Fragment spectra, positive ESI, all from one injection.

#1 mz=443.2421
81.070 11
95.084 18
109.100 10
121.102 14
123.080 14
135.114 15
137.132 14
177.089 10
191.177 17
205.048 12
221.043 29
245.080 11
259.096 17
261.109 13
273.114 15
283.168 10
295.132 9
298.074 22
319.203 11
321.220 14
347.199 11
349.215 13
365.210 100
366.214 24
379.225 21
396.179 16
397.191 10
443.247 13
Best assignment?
Ion formula C26H35O6+; adduct and structure open. (p = 0.99). RT = 4.7 min.
Assigned peaks: 379.225 C25H31O3+ | 365.210 C24H29O3+ | 349.215 C24H29O2+ | 347.199 C24H27O2+ | 321.220 C23H29O+ | 319.203 C23H27O+ | 295.132 C19H19O3+ | 283.168 C19H23O2+ | 261.109 C15H17O4+ | 259.096 C15H15O4+ | 221.043 C11H9O5+ | 205.048 C11H9O4+ | 191.177 C14H23+ | 177.089 C11H13O2+ | 137.132 C10H17+ | 123.080 C8H11O+ | 109.100 C8H13+ | 81.070 C6H9+
Ranked candidates for C26H34O6 [M+H]+: Cinobufagin, CC(=O)OC1C(c2ccc(=O)oc2)C2(C)CCC3C(CCC4CC(O)CCC43C)C23OC13 (26%) | other (74%)

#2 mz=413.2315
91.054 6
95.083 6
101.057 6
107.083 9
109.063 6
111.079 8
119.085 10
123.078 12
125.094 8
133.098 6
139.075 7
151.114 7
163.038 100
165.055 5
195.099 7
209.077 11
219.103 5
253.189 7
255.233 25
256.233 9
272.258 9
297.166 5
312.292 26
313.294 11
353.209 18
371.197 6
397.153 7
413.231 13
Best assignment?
Ion formula C25H33O5+; adduct and structure open. (p = 0.99). RT = 4.8 min.
Assigned peaks: 413.231 C25H33O5+ (precursor) | 353.209 C23H29O3+ | 297.166 C16H25O5+ | 163.038 C9H7O3+ | 139.075 C8H11O2+ | 119.085 C9H11+ | 111.079 C7H11O+ | 109.063 C7H9O+ | 91.054 C7H7+
Ranked candidates for C25H34O6 [M+H-H2O]+: Stachybotrysin B, CC(=O)OC1CCC2(C)C(CCC(C)C23Cc2c(O)cc(CO)c(C=O)c2O3)C1(C)C (15%) | Hongoquercin B, CC(=O)OC1CCC2(C)C3Cc4c(cc(C)c(C(=O)O)c4O)OC3(C)CCC2C1(C)C (7%) | other (78%)

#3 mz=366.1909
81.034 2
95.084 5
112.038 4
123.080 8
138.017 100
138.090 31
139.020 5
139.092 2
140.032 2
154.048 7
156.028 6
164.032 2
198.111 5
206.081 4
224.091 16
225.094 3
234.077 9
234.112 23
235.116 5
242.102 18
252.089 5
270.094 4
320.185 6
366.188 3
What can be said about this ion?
Likely formula C19H27NO6 ([M+H]+, ion C19H28NO6+). (p = 0.95). RT = 4.9 min.
Assigned peaks: 366.188 C19H28NO6+ (precursor) | 270.094 C12H16NO6+ | 242.102 C11H16NO5+ | 224.091 C11H14NO4+ | 198.111 C10H16NO3+ | 156.028 C6H6NO4+ | 154.048 C7H8NO3+ | 138.090 C8H12NO+ | 138.017 C6H4NO3+ | 123.080 C8H11O+ | 112.038 C5H6NO2+ | 95.084 C7H11+
Ranked candidates for C19H27NO6 [M+H]+: Harzianic acid, CCCC=CC=CC(O)=C1C(=O)C(CC(O)(C(=O)O)C(C)C)N(C)C1=O (45%) | other (55%)

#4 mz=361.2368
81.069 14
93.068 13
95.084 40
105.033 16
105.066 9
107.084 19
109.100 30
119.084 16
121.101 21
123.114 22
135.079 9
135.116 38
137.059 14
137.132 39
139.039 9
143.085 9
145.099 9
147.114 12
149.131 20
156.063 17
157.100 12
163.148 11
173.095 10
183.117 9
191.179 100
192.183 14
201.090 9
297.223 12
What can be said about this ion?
Likely formula C22H32O4 ([M+H]+, ion C22H33O4+). (p = 0.92). RT = 5.0 min.
Assigned peaks: 201.090 C13H13O2+ | 191.179 C14H23+ | 173.095 C12H13O+ | 157.100 C12H13+ | 149.131 C11H17+ | 143.085 C11H11+ | 139.039 C7H7O3+ | 137.132 C10H17+ | 137.059 C8H9O2+ | 135.116 C10H15+ | 135.079 C9H11O+ | 121.101 C9H13+ | 119.084 C9H11+ | 109.100 C8H13+ | 107.084 C8H11+ | 105.033 C7H5O+ | 95.084 C7H11+ | 93.068 C7H9+ | 81.069 C6H9+

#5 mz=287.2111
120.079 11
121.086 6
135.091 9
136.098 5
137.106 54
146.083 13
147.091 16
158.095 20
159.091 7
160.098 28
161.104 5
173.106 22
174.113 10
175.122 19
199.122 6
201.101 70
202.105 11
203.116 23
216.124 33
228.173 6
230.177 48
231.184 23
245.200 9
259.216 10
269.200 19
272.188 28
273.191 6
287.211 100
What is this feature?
Likely formula C18H26N2O ([M+H]+, ion C18H27N2O+). (p = 0.77). RT = 5.0 min.
Assigned peaks: 287.211 C18H27N2O+ (precursor) | 269.200 C18H25N2+ | 259.216 C17H27N2+ | 245.200 C16H25N2+ | 231.184 C15H23N2+ | 230.177 C15H22N2+• | 228.173 C16H22N+ | 216.124 C13H16N2O+• | 203.116 C12H15N2O+ | 201.101 C12H13N2O+ | 199.122 C13H15N2+ | 175.122 C11H15N2+ | 174.113 C11H14N2+• | 173.106 C11H13N2+ | 160.098 C10H12N2+• | 159.091 C10H11N2+ | 158.095 C11H12N+ | 147.091 C9H11N2+ | 146.083 C9H10N2+• | 137.106 C8H13N2+ | 135.091 C8H11N2+ | 120.079 C8H10N+

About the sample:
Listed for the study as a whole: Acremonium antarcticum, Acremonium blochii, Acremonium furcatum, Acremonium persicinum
MS platform: impact HD
Preparation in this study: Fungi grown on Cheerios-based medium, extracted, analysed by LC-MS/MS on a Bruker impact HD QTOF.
Medium: Cheerios-based medium
Method: LC-MS/MS, Bruker impact HD
Title: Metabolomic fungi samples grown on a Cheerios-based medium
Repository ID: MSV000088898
